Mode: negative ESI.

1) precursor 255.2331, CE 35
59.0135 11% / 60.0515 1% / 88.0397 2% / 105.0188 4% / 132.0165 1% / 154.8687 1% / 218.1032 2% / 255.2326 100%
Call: Composition C16H31O2-; not identified further. Confidence 0.99. Retention time: 2.9 min.
Peaks: 59.0135 C2H3O2-; 255.2326 precursor
Candidates for C16H32O2 [M-H]-, with the chance of each: Palmitic acid, CCCCCCCCCCCCCCCC(=O)O: 19%; 3,7,11-trimethyltridecanoic acid, CCC(C)CCCC(C)CCCC(C)CC(=O)O: 6%; none of these: 75%

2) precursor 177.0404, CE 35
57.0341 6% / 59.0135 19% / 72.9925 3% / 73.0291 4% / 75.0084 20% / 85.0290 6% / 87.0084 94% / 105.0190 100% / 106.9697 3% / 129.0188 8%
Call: Composition C6H9O6-; not identified further. Confidence 1.00. Retention time: 3.0 min.
Peaks: 57.0341 C3H5O-; 59.0135 C2H3O2-; 73.0291 C3H5O2-; 75.0084 C2H3O3-; 85.0290 C4H5O2-; 87.0084 C3H3O3-; 105.0190 C3H5O4-; 129.0188 C5H5O4-

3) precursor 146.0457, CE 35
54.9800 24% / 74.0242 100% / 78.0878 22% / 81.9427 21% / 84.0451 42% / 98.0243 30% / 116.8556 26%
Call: Composition C5H8NO4-; not identified further. Class: Carboxylic acids and derivatives. Possibly formed in the source. Confidence 0.99. Retention time: 3.0 min.
Peaks: 74.0242 C2H4NO2-; 84.0451 C4H6NO-; 98.0243 C4H4NO2-

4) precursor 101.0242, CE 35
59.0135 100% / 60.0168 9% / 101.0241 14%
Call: Composition C4H5O3-; not identified further. Confidence 0.97. Retention time: 3.0 min.
Peaks: 59.0135 C2H3O2-; 101.0241 precursor

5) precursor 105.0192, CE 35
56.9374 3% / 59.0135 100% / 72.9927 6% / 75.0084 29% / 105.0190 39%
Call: Composition C3H5O4-; not identified further. Confidence 1.00. Retention time: 3.0 min.
Peaks: 59.0135 C2H3O2-; 72.9927 C2HO3-; 75.0084 C2H3O3-; 105.0190 precursor

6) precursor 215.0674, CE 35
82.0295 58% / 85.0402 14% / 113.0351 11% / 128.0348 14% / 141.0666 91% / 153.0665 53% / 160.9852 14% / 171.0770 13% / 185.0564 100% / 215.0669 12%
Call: Composition C8H11N2O5-; not identified further. Confidence 1.00. Retention time: 3.0 min.
Peaks: 82.0295 C4H4NO-; 85.0402 C3H5N2O-; 113.0351 C4H5N2O2-; 128.0348 C5H6NO3-; 141.0666 C6H9N2O2-; 153.0665 C7H9N2O2-; 171.0770 C7H11N2O3-; 185.0564 C7H9N2O4-; 215.0669 precursor

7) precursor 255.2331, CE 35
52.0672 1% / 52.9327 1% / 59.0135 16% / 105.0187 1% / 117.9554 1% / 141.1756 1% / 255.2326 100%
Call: Composition C16H31O2-; not identified further. Confidence 0.94. Retention time: 3.0 min.
Peaks: 59.0135 C2H3O2-; 255.2326 precursor
Candidates for C16H32O2 [M-H]-, with the chance of each: tetradecan-2-yl acetate, CCCCCCCCCCCCC(C)OC(C)=O: 8%; Tetradecyl acetate, CCCCCCCCCCCCCCOC(C)=O: 5%; tetradecan-6-yl acetate, CCCCCCCCC(CCCCC)OC(C)=O: 4%; tetradecan-7-yl acetate, CCCCCCCC(CCCCCC)OC(C)=O: 4%; none of these: 79%

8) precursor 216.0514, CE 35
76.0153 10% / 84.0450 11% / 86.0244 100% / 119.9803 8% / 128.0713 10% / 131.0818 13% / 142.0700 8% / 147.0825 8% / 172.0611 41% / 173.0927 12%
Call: C8H10NO6-; most likely C8H11NO6 as [M-H]-. No structure assigned. Class: Carboxylic acids and derivatives. Confidence 0.95. Retention time: 3.0 min.
Peaks: 84.0450 C4H6NO-; 86.0244 C3H4NO2-; 128.0713 C6H10NO2-; 172.0611 C7H10NO4-
Candidates for C8H11NO6 [M-H]-, with the chance of each: 2-(2-oxopropanoylamino)pentanedioic acid, CC(=O)C(=O)NC(CCC(=O)O)C(=O)O: 34%; O=C(O)CCCNC(=O)C(=O)CC(=O)O (in silico): 13%; none of these: 53%

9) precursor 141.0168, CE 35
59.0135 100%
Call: Level 4: C4H5F3O2 | [M-H]-. Retention time: 3.0 min.
Peaks: 59.0135 C2H3O2-

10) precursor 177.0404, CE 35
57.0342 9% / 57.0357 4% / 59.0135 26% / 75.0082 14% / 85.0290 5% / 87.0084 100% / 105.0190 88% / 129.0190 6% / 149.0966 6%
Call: Composition C6H9O6-; not identified further. Confidence 1.00. Retention time: 3.0 min.
Peaks: 57.0342 C3H5O-; 59.0135 C2H3O2-; 75.0082 C2H3O3-; 85.0290 C4H5O2-; 87.0084 C3H3O3-; 105.0190 C3H5O4-; 129.0190 C5H5O4-

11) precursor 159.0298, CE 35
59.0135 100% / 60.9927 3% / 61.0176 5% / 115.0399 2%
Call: Composition C6H7O5-; not identified further. Confidence 1.00. Retention time: 3.1 min.
Peaks: 59.0135 C2H3O2-

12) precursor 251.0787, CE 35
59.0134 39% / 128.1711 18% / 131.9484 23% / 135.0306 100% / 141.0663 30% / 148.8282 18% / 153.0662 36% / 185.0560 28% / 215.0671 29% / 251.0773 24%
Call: C10H11N4O4-; most likely C10H12N4O4 as [M-H]-. No structure assigned. Confidence 0.96. Retention time: 3.1 min.
Peaks: 59.0134 C2H3O2-; 135.0306 C5H3N4O-; 141.0663 C6H9N2O2-; 153.0662 C7H9N2O2-; 185.0560 C7H9N2O4-; 251.0773 precursor
Candidates for C10H12N4O4 [M-H]-, with the chance of each: Deoxyinosine, O=c1[nH]cnc2c1ncn2C1CC(O)C(CO)O1: 25%; none of these: 75%

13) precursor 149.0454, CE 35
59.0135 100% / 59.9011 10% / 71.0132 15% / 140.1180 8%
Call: C5H9O5-; most likely C5H10O5 as [M-H]-. No structure assigned. Confidence 0.91. Retention time: 3.1 min.
Peaks: 59.0135 C2H3O2-; 71.0132 C3H3O2-

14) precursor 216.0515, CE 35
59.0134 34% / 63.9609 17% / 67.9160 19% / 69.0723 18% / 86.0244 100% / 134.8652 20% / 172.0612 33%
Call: Composition C8H10NO6-; not identified further. Confidence 0.95. Retention time: 3.1 min.
Peaks: 59.0134 C2H3O2-; 86.0244 C3H4NO2-; 172.0612 C7H10NO4-

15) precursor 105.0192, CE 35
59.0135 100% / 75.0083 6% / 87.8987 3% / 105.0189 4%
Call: Composition C3H5O4-; not identified further. Confidence 0.95. Retention time: 3.2 min.
Peaks: 59.0135 C2H3O2-; 75.0083 C2H3O3-; 105.0189 precursor

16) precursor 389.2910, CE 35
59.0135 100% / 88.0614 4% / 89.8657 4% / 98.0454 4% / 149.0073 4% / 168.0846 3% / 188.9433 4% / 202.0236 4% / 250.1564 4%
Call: Composition C21H41O6-; not identified further. Confidence 0.94. Retention time: 3.2 min.
Peaks: 59.0135 C2H3O2-

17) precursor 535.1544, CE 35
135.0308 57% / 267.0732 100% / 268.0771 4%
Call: Composition C20H23N8O10-; not identified further. Class: Purine nucleosides. Confidence 0.99. Retention time: 3.2 min.
Peaks: 135.0308 C5H3N4O-

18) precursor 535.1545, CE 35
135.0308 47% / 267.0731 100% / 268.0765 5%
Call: Composition C20H23N8O10-; not identified further. Confidence 0.99. Retention time: 3.3 min.
Peaks: 135.0308 C5H3N4O-

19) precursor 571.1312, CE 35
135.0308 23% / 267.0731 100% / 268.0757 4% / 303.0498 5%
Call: Composition C20H24ClN8O10-; not identified further. This ion alone may not settle the call. Confidence 0.97. Retention time: 3.3 min.
Peaks: 135.0308 C5H3N4O-

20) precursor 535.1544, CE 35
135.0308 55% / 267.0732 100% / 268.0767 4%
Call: Composition C20H23N8O10-; not identified further. Confidence 0.99. Retention time: 3.4 min.
Peaks: 135.0308 C5H3N4O-

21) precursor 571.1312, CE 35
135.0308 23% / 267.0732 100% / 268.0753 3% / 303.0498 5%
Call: Composition C20H24ClN8O10-; not identified further. This ion alone may not settle the call. Confidence 0.97. Retention time: 3.4 min.
Peaks: 135.0308 C5H3N4O-

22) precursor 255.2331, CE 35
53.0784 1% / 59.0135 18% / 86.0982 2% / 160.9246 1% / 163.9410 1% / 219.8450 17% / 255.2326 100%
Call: Composition C16H31O2-; not identified further. Confidence 0.95. Retention time: 3.4 min.
Peaks: 59.0135 C2H3O2-; 255.2326 precursor
Candidates for C16H32O2 [M-H]-, with the chance of each: Tetradecyl acetate, CCCCCCCCCCCCCCOC(C)=O: 13%; tetradecan-2-yl acetate, CCCCCCCCCCCCC(C)OC(C)=O: 4%; tetradecan-6-yl acetate, CCCCCCCCC(CCCCC)OC(C)=O: 3%; tetradecan-7-yl acetate, CCCCCCCC(CCCCCC)OC(C)=O: 3%; none of these: 77%

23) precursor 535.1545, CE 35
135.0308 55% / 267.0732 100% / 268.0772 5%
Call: Composition C20H23N8O10-; not identified further. Confidence 0.99. Retention time: 3.5 min.
Peaks: 135.0308 C5H3N4O-

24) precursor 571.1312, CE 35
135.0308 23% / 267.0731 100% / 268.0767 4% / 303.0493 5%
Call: Composition C20H24ClN8O10-; not identified further. This ion alone may not settle the call. Confidence 0.97. Retention time: 3.5 min.
Peaks: 135.0308 C5H3N4O-

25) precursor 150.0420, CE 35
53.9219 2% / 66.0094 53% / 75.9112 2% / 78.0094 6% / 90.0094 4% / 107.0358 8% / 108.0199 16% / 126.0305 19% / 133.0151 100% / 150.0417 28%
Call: guanine, C5H5N5O, [M-H]-, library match (level 2). SMILES Nc1nc2nc[nH]c2c(=O)[nH]1. Retention time: 3.5 min.
Peaks: 78.0094 C3N3-; 90.0094 C4N3-; 107.0358 C4H3N4-; 108.0199 C4H2N3O-; 150.0417 precursor

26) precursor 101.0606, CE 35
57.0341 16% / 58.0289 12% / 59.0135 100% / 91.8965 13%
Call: Composition C5H9O2-; not identified further. Confidence 0.98. Retention time: 3.6 min.
Peaks: 57.0341 C3H5O-; 59.0135 C2H3O2-

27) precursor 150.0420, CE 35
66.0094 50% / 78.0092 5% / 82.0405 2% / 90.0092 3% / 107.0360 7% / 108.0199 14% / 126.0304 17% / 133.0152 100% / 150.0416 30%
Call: guanine, C5H5N5O, [M-H]-, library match (level 2). SMILES Nc1nc2nc[nH]c2c(=O)[nH]1. Belongs to Organoheterocyclic compounds > Imidazopyrimidines. Retention time: 3.6 min.
Peaks: 78.0092 C3N3-; 82.0405 C3H4N3-; 90.0092 C4N3-; 107.0360 C4H3N4-; 108.0199 C4H2N3O-; 150.0416 precursor

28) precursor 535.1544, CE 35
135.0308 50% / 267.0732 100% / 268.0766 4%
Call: Composition C20H23N8O10-; not identified further. Class: Purine nucleosides. Confidence 0.99. Retention time: 3.7 min.
Peaks: 135.0308 C5H3N4O-

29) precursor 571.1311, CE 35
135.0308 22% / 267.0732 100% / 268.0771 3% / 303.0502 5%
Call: Composition C20H24ClN8O10-; not identified further. This ion alone may not settle the call. Confidence 0.97. Retention time: 3.7 min.
Peaks: 135.0308 C5H3N4O-

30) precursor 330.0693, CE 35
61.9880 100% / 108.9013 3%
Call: The ion is best explained as C10H12N5O8-. Retention time: 3.7 min.

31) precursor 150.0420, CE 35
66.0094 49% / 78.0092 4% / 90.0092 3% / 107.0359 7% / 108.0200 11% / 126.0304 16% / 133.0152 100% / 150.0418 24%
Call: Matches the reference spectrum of guanine. Formula C5H5N5O, ion [M-H]-, structure Nc1nc2nc[nH]c2c(=O)[nH]1. Retention time: 3.7 min.
Peaks: 78.0092 C3N3-; 90.0092 C4N3-; 107.0359 C4H3N4-; 108.0200 C4H2N3O-; 150.0418 precursor

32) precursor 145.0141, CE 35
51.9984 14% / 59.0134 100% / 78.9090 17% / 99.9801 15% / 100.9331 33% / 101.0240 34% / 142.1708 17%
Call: Composition C5H5O5-; not identified further. Confidence 0.98. Retention time: 3.8 min.
Peaks: 59.0134 C2H3O2-; 99.9801 C3O4-•; 101.0240 C4H5O3-

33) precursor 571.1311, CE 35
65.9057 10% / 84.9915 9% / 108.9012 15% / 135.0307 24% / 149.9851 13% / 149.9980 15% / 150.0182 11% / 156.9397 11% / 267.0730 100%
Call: Composition C20H24ClN8O10-; not identified further. This ion alone may not settle the call. Confidence 0.96. Retention time: 3.8 min.
Peaks: 135.0307 C5H3N4O-; 149.9980 C7H3ClN2-•; 267.0730 C10H11N4O5-

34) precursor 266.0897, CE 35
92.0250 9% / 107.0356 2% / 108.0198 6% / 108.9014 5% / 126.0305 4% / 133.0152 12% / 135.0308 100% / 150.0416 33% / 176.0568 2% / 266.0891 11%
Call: C10H12N5O4-; most likely C10H13N5O4 as [M-H]-. No structure assigned. Class: Purine nucleosides. Confidence 1.00. Retention time: 3.8 min.
Peaks: 92.0250 C4H2N3-; 108.0198 C4H2N3O-; 135.0308 C5H3N4O-; 150.0416 C5H4N5O-; 266.0891 precursor
Candidates for C10H13N5O4 [M-H]-, with the chance of each: 2'-Deoxyguanosine, N=c1nc(O)c2ncn(C3CC(O)C(CO)O3)c2[nH]1: 8%; NC1C(O)C(CO)OC1n1cnc2c(=O)[nH]cnc21: 5%; Nc1nc2c(ncn2CC2(CO)OC2CO)c(=O)[nH]1: 4%; none of these: 83%

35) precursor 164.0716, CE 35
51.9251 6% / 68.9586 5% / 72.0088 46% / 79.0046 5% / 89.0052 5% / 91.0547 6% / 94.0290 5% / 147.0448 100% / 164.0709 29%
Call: Best structure, with high confidence: Phenylalanine, NC(Cc1ccccc1)C(=O)O (C9H11NO2, [M-H]-). Confidence 0.96. Retention time: 3.8 min.
Peaks: 72.0088 C2H2NO2-; 91.0547 C7H7-; 94.0290 C5H4NO-; 147.0448 C9H7O2-; 164.0709 precursor
Candidates for C9H11NO2 [M-H]-, with the chance of each: Phenylalanine, NC(Cc1ccccc1)C(=O)O: 96%; none of these: 4%

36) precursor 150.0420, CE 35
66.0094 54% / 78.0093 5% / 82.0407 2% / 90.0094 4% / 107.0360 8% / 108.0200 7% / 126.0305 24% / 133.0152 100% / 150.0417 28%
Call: Putatively guanine (C5H5N5O, [M-H]-): Nc1nc2nc[nH]c2c(=O)[nH]1. Class: Organoheterocyclic compounds / Imidazopyrimidines. Co-elutes with scan 34, which gives this ion as a fragment: possibly formed in the source. Retention time: 3.9 min.
Peaks: 78.0093 C3N3-; 82.0407 C3H4N3-; 90.0094 C4N3-; 107.0360 C4H3N4-; 108.0200 C4H2N3O-; 150.0417 precursor

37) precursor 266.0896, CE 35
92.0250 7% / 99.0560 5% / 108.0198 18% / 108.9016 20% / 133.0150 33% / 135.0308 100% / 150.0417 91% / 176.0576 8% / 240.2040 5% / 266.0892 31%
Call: C10H12N5O4-; most likely C10H13N5O4 as [M-H]-. No structure assigned. Class: Purine nucleosides. Confidence 1.00. Retention time: 3.9 min.
Peaks: 92.0250 C4H2N3-; 99.0560 C4H7N2O-; 108.0198 C4H2N3O-; 135.0308 C5H3N4O-; 150.0417 C5H4N5O-; 176.0576 C7H6N5O-; 266.0892 precursor
Candidates for C10H13N5O4 [M-H]-, with the chance of each: 2'-Deoxyguanosine, N=c1nc(O)c2ncn(C3CC(O)C(CO)O3)c2[nH]1: 8%; NC1C(O)C(CO)OC1n1cnc2c(=O)[nH]cnc21: 5%; Nc1nc2c(ncn2CC2(CO)OC2CO)c(=O)[nH]1: 4%; none of these: 83%

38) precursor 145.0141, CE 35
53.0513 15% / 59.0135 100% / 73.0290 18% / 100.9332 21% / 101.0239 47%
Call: Composition C5H5O5-; not identified further. Confidence 0.98. Retention time: 3.9 min.
Peaks: 59.0135 C2H3O2-; 73.0290 C3H5O2-; 101.0239 C4H5O3-

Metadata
Species: Vibrio cholerae
Instrument: Thermo Fusion Orbitrap
Sample metadata: method: hilic neg; strain: N16961 background; material: bacterial cells; sample source: Bacterial origin; factor: mutanat
Study: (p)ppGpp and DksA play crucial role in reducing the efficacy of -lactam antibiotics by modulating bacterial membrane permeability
